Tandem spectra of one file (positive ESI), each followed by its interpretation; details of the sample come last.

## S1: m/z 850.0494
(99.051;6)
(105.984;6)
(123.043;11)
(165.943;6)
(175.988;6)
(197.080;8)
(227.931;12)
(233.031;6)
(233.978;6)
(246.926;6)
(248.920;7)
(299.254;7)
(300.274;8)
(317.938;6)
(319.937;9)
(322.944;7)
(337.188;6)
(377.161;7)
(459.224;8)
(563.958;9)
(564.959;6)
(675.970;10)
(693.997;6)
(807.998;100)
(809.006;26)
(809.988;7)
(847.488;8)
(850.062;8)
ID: Not annotated. Observed at 6.4 min.

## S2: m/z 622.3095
(86.097;53) "C5H12N+"
(103.056;3)
(120.081;20) "C8H10N+"
(130.066;7) "C9H8N+"
(136.076;5) "C8H10NO+"
(141.105;9)
(156.102;6) "C8H14NO2+"
(159.093;4)
(166.088;10)
(183.113;6) "C9H15N2O2+"
(201.125;100) "C9H17N2O3+"
(202.128;14)
(215.141;4)
(229.119;30) "C10H17N2O4+"
(230.125;5)
(235.104;4) "C7H15N4O5+"
(263.140;7) "C14H19N2O3+"
(279.173;10)
(344.146;96) "C14H22N3O7+"
(345.150;9)
(378.137;6)
(394.196;4)
(429.235;20) "C19H33N4O7+ loss of C10H11NO3"
(430.243;4)
(457.230;30) "C20H33N4O8+ loss of C9H11NO2"
(458.237;7) "C22H36NO9+ loss of C7H8N4O"
(619.306;3)
(622.303;5) "C29H44N5O10+ precursor"
ID: Ion C29H44N5O10+, likely [M+H]+ of C29H43N5O10; structure open. Observed at 2.8 min.

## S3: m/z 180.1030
(91.011;4)
(95.048;3)
(95.980;4)
(104.959;2)
(112.079;3)
(114.952;3)
(115.919;4)
(116.055;3)
(118.066;3)
(120.054;4)
(120.081;100) "C8H10N+ loss of C2H4O2"
(121.083;7)
(123.043;10)
(123.082;12)
(124.085;4)
(124.115;3)
(125.047;3)
(131.004;4)
(136.110;3)
(138.064;5)
(145.077;3)
(150.084;5)
(152.999;5)
(154.033;3)
(168.023;3)
(175.032;3)
(180.106;16)
ID: Ion C10H14NO2+, likely [M+H]+ of C10H13NO2; structure open. Observed at 3.3 min.
Structure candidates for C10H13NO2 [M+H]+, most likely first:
  Methyl l-phenylalaninate, COC(=O)C(N)Cc1ccccc1, p=21%
  something else, p=79%

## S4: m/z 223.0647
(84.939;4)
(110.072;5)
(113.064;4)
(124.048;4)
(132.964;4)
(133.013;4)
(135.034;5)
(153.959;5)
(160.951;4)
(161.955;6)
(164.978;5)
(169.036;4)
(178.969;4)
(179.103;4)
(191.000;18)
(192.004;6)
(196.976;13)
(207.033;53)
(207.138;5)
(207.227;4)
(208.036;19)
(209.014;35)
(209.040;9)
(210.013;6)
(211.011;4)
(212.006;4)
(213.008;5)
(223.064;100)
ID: No confident match or formula. Observed at 6.9 min.

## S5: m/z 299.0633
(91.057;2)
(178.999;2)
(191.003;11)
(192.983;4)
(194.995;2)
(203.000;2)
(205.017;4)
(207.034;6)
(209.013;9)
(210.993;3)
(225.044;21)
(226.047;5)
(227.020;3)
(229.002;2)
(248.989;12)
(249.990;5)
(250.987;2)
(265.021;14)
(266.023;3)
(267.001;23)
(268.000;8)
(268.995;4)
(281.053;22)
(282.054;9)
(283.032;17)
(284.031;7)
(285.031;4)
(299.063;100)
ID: Not annotated. Observed at 6.5 min.

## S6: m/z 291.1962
(97.062;7)
(123.082;8)
(123.115;7)
(128.079;7)
(129.105;7)
(145.100;6)
(175.073;17)
(180.973;6)
(184.097;6)
(186.037;9)
(186.950;6)
(193.139;9)
(198.053;6)
(203.106;23) "C13H15O2+ loss of C5H12O"
(205.159;6) "C14H21O+ loss of C4H6O2"
(211.144;8)
(216.133;8)
(217.128;6)
(224.999;6)
(231.186;7)
(232.018;6)
(233.153;30) "C15H21O2+ loss of C3H6O"
(245.113;6)
(249.185;100) "C16H25O2+ loss of C2H2O"
(250.112;7)
(250.193;17) "C16H26O2+•"
(271.033;8)
(291.196;74) "C18H27O3+ precursor"
ID: The ion is C18H27O3+. Observed at 4.7 min.
Structure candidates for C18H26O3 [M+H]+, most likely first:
  Inocoterone acetate, CCC1=C2CCC3(C)C(OC(C)=O)CCC3C2CCC1=O, p=24%
  COc1cc(C)c(OC(C)=O)c2c1C(C)CCC2C(C)C, p=6%
  CC(C)=CCC1=C(CCC(C)(C)O)C(=O)C(C)=C(C)C1=O, p=4%
  something else, p=66%

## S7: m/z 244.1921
(81.068;6)
(82.073;6)
(83.084;8)
(93.072;8)
(95.087;12) "C7H11+ loss of C6H15NO3"
(96.081;7) "C6H10N+ loss of C7H16O3"
(97.101;5) "C7H13+ loss of C6H13NO3"
(101.058;6)
(120.084;7)
(123.080;6) "C8H11O+ loss of C5H15NO2"
(124.111;8)
(169.083;4)
(170.096;4)
(180.177;17)
(181.158;9) "C12H21O+ loss of CH5NO2"
(183.104;4)
(198.187;19) "C12H24NO+ loss of CH2O2"
(199.092;5)
(202.065;5)
(208.173;10)
(215.151;4)
(216.104;8)
(225.141;4)
(226.182;100) "C13H24NO2+ loss of H2O"
(227.182;17)
(227.223;5)
(229.202;5)
(244.194;4)
ID: Ion C13H26NO3+, likely [M+H]+ of C13H25NO3; structure open. Observed at 3.2 min.
Structure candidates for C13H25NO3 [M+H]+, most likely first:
  N-Undecanoylglycine, CCCCCCCCCCC(=O)NCC(=O)O, p=21%
  something else, p=79%

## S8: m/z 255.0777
(127.054;2) "C10H7+ loss of C4H4N2O3"
(128.052;1)
(130.067;1)
(140.051;2) "C10H6N+ loss of C4H5NO3"
(153.057;1)
(154.066;18) "C11H8N+ loss of C3H3NO3"
(155.064;3)
(179.062;3)
(180.070;1)
(181.077;45) "C12H9N2+ loss of C2H2O3"
(182.077;7)
(209.072;35) "C13H9N2O+ loss of CH2O2"
(210.076;5)
(227.083;50) "C13H11N2O2+ loss of CO"
(228.086;8)
(237.067;30) "C14H9N2O2+ loss of H2O"
(238.071;4)
(239.068;1)
(255.078;100) "C14H11N2O3+ precursor"
ID: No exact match. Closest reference: 11-Hydroxycanthin-6-one, O=c1cccc2c1c1cc[nH]c3ccc(=O)n2c31 ([M+H]+ 237.0659), shifted by +18.0106 (+H2O). That gives C14H11N2O3+. The formula is firmer than the structure. Observed at 3.3 min.

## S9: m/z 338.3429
(81.071;7) "C6H9+"
(83.086;15) "C6H11+"
(85.101;5) "C6H13+"
(93.071;4)
(95.085;7) "C7H11+"
(97.065;4) "C6H9O+"
(97.102;14) "C7H13+"
(100.074;6)
(109.101;11) "C8H13+"
(111.081;6) "C7H11O+"
(111.118;9) "C8H15+"
(114.092;7) "C6H12NO+"
(121.103;5)
(123.117;4) "C9H15+"
(125.133;4) "C9H17+"
(128.107;7) "C7H14NO+"
(135.118;8)
(142.124;7)
(149.133;8) "C11H17+ loss of C11H27NO"
(153.127;4) "C10H17O+ loss of C12H27N"
(184.172;6)
(240.232;5) "C15H30NO+ loss of C7H14"
(254.251;4)
(268.264;4) "C17H34NO+ loss of C5H10"
(303.306;17) "C22H39+ loss of H2O + NH3"
(321.315;21) "C22H41O+ loss of NH3"
(322.322;8)
(338.342;100) "C22H44NO+ precursor"
ID: Ion C22H44NO+, likely [M+H]+ of C22H43NO; structure open. Class: Fatty Acyls. Observed at 7.9 min.

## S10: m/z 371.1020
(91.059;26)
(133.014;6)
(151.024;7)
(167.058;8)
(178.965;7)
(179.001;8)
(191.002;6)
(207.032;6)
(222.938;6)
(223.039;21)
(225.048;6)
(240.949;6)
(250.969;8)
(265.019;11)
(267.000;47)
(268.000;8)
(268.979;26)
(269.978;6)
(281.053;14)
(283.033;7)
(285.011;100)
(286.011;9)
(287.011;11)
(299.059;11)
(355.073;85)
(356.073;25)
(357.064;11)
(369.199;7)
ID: No annotation. Observed at 5.4 min.

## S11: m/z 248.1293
(79.054;6) "C6H7+ loss of C8H11NO3"
(85.066;6) "C5H9O+ loss of C9H9NO2"
(91.051;5)
(96.081;3) "C6H10N+ loss of C8H8O3"
(100.078;5)
(103.054;6) "C8H7+ loss of C6H11NO3"
(104.060;6)
(107.049;12) "C7H7O+ loss of C7H11NO2"
(110.063;5)
(117.966;4)
(119.063;3)
(120.082;54) "C8H10N+ loss of C6H8O3"
(121.062;4)
(123.085;3)
(128.062;8) "C10H8+•"
(133.098;3)
(143.083;5)
(144.086;9)
(155.063;3)
(160.112;16) "C11H14N+ loss of C3H4O3"
(161.115;3)
(166.088;17)
(184.114;13) "C13H14N+ loss of CH2O2 + H2O"
(202.124;30) "C13H16NO+ loss of CH2O2"
(203.124;6)
(206.119;18) "C12H16NO2+ loss of C2H2O"
(207.124;4)
(248.130;100) "C14H18NO3+ precursor"
ID: Ion C14H18NO3+, likely [M+H]+ of C14H17NO3; structure open. Class: Carboxylic acids and derivatives. Observed at 3.1 min.
Structure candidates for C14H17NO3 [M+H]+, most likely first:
  2-(3-methylbut-2-enoylamino)-3-phenylpropanoic acid, CC(C)=CC(=O)NC(Cc1ccccc1)C(=O)O, p=13%
  2-(4-oxopent-2-en-2-ylamino)-3-phenylpropanoic acid, CC(=O)C=C(C)NC(Cc1ccccc1)C(=O)O, p=10%
  something else, p=77%

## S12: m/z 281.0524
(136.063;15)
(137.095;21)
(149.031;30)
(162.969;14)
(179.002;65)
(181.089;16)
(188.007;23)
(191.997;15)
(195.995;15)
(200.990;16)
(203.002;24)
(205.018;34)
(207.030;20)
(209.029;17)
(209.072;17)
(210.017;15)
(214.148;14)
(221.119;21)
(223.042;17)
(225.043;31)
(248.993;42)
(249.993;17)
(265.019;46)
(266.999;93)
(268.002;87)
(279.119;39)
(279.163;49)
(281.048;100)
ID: No annotation. Observed at 5.5 min.

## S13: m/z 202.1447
(86.097;85) "C5H12N+ loss of C5H8O3"
(87.102;5)
(132.103;100) "C6H14NO2+ loss of C4H6O"
(156.138;19) "C9H18NO+ loss of CH2O2"
(184.133;2)
(202.143;8) "C10H20NO3+ precursor"
ID: Ion C10H20NO3+, likely [M+H]+ of C10H19NO3; structure open. Class: Carboxylic acids and derivatives. Observed at 2.9 min.

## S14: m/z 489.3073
(84.082;5)
(86.097;100) "C5H12N+"
(98.061;7) "C5H8NO+"
(120.082;20) "C8H10N+"
(126.057;5)
(129.104;10)
(130.067;15)
(159.093;21)
(166.088;9) "C9H12NO2+"
(170.059;7)
(183.150;61) "C10H19N2O+"
(184.150;5)
(187.142;5)
(188.071;7) "C11H10NO2+"
(205.098;5) "C11H13N2O2+"
(211.146;75) "C11H19N2O2+"
(212.149;10)
(213.162;6)
(229.155;12) "C11H21N2O3+"
(231.171;5) "C11H23N2O3+"
(263.142;12)
(279.170;23) "C15H23N2O3+"
(324.232;24) "C22H30NO+ loss of C4H11N3O4"
(376.225;55) "C20H30N3O4+ loss of C6H11NO"
(377.229;12)
(487.256;7)
(487.350;9)
(489.307;72) "C26H41N4O5+ precursor"
ID: Ion C26H41N4O5+, likely [M+H]+ of C26H40N4O5; structure open. Class: Polypeptides. Observed at 2.8 min.

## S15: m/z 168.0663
(80.048;1)
(81.034;2) "C5H5O+ loss of C3H5NO2"
(82.030;1)
(84.961;2)
(94.065;1)
(99.068;1)
(121.058;1)
(121.085;5)
(122.060;7) "C7H8NO+ loss of CH2O2"
(124.038;1)
(125.984;1)
(126.031;1)
(126.055;9) "C6H8NO2+ loss of C2H2O"
(127.045;1)
(127.061;1)
(129.039;1)
(133.014;3)
(139.119;1)
(143.036;1)
(145.183;1)
(149.045;6)
(149.107;1)
(150.055;19) "C8H8NO2+ loss of H2O"
(150.086;1)
(151.025;2)
(151.062;1)
(152.034;1)
(168.066;100) "C8H10NO3+ precursor"
ID: Ion C8H10NO3+, likely [M+H]+ of C8H9NO3; structure open. Observed at 2.9 min.

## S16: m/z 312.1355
(118.065;3) "C8H8N+ loss of C9H10N2O3"
(120.082;3)
(128.062;3)
(129.069;6) "C10H9+ loss of C7H9N3O3"
(130.065;3) "C9H8N+ loss of C8H10N2O3"
(144.083;5)
(146.061;10) "C9H8NO+ loss of C8H10N2O2"
(154.065;3) "C11H8N+ loss of C6H10N2O3"
(156.082;33) "C11H10N+ loss of C6H8N2O3"
(167.074;7) "C12H9N+•"
(168.080;6) "C12H10N+ loss of C5H8N2O3"
(169.079;3)
(170.097;4) "C12H12N+ loss of C5H6N2O3"
(180.082;4)
(188.072;16)
(192.082;2) "C14H10N+ loss of C3H8N2O3"
(194.097;6) "C14H12N+ loss of C3H6N2O3"
(195.096;3)
(207.092;4) "C14H11N2+ loss of C3H7NO3"
(221.108;5) "C15H13N2+ loss of C2H5NO3"
(222.093;4) "C15H12NO+ loss of C2H6N2O2"
(223.123;2) "C15H15N2+ loss of C2H3NO3"
(266.130;3) "C16H16N3O+ loss of CH2O2"
(267.116;2)
(271.188;3)
(295.110;37) "C17H15N2O3+ loss of NH3"
(296.113;5)
(312.136;100) "C17H18N3O3+ precursor"
ID: The ion is C17H18N3O3+. Observed at 2.9 min.

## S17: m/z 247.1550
(83.049;6) "C5H7O+ loss of C7H16O4"
(83.086;72) "C6H11+ loss of C6H12O5"
(84.091;4)
(101.060;35) "C5H9O2+ loss of C7H14O3"
(101.096;16) "C6H13O+ loss of C6H10O4"
(111.044;45) "C6H7O2+ loss of C6H16O3"
(112.050;2)
(119.084;2)
(119.107;5) "C6H15O2+ loss of C6H8O3"
(120.082;3)
(129.055;100) "C6H9O3+ loss of C6H14O2"
(130.060;6)
(141.090;11) "C8H13O2+ loss of C4H10O3"
(142.093;2)
(147.066;24) "C6H11O4+ loss of C6H12O"
(204.122;2)
(211.135;38)
(212.136;3)
(229.146;12)
(230.148;2)
ID: Ion C12H23O5+, likely [M+H]+ of C12H22O5; structure open. Observed at 2.9 min.
Structure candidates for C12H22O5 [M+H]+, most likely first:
  6-(6-hydroxyhexoxy)-6-oxohexanoic acid, O=C(O)CCCCC(=O)OCCCCCCO (in silico), p=6%
  6-(3-hydroxyhexoxy)-6-oxohexanoic acid, CCCC(O)CCOC(=O)CCCCC(=O)O, p=6%
  6-(4-hydroxyhexoxy)-6-oxohexanoic acid, CCC(O)CCCOC(=O)CCCCC(=O)O, p=4%
  6-(2-hydroxyhexoxy)-6-oxohexanoic acid, CCCCC(O)COC(=O)CCCCC(=O)O, p=4%
  something else, p=80%

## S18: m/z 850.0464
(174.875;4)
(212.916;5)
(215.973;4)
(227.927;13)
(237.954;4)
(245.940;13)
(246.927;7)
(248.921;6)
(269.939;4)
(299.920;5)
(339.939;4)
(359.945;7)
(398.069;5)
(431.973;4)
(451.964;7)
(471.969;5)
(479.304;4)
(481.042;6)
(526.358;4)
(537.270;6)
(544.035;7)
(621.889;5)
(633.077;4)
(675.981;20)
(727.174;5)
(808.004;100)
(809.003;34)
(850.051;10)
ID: No annotation. Observed at 4.9 min.

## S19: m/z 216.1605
(85.065;27) "C5H9O+ loss of C6H13NO2"
(86.097;60) "C5H12N+ loss of C6H10O3"
(87.100;3)
(132.103;100) "C6H14NO2+ loss of C5H8O"
(133.105;4)
(170.118;2)
(170.156;8)
(181.121;2)
(216.162;5) "C11H22NO3+ precursor"
ID: Ion C11H22NO3+, likely [M+H]+ of C11H21NO3; structure open. Class: Carboxylic acids and derivatives. Observed at 3.0 min.
Structure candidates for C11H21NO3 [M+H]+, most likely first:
  4-methyl-2-(3-methylbutanoylamino)pentanoic acid, CC(C)CC(=O)NC(CC(C)C)C(=O)O (in silico), p=5%
  4-methyl-2-(2-methylbutanoylamino)pentanoic acid, CCC(C)C(=O)NC(CC(C)C)C(=O)O, p=5%
  something else, p=90%

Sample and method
Organism or sample type: Eggerthella lenta
Mass spectrometer: maXis
Preparation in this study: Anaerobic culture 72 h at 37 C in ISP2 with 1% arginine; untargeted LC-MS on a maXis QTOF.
Time: 72 h
Medium: ISP2 with 1% arginine
Method: maXis
Setting: anaerobic, 37 C
Strain: MR1n12
Data set: UCSF E lenta cultures of 30 isolates
